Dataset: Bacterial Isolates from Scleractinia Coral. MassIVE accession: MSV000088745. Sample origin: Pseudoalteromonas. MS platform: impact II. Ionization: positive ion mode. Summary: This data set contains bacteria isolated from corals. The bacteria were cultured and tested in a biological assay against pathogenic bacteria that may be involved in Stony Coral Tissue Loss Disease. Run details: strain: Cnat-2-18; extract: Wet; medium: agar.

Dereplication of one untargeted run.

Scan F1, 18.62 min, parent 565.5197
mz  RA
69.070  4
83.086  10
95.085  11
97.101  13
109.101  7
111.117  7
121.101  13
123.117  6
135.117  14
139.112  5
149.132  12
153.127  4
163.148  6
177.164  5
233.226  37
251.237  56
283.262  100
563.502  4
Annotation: The ion is C36H69O4+. Class: Fatty Acyls. Confidence 1.00.
Peak formulas, by exact mass: 283.262: C18H35O2+; 251.237: C17H31O+; 233.226: C17H29+; 177.164: C13H21+; 163.148: C12H19+; 149.132: C11H17+; 139.112: C9H15O+; 135.117: C10H15+; 123.117: C9H15+; 121.101: C9H13+; 111.117: C8H15+; 109.101: C8H13+; 97.101: C7H13+; 95.085: C7H11+; 83.086: C6H11+; 69.070: C5H9+

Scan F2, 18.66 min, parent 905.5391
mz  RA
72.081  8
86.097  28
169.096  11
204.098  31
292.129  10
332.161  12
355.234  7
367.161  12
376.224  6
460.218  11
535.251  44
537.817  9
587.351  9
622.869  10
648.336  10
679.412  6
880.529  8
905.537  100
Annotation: Unknown.

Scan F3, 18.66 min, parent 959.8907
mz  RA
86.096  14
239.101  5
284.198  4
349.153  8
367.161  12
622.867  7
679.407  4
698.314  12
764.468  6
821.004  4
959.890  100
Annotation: Unknown.
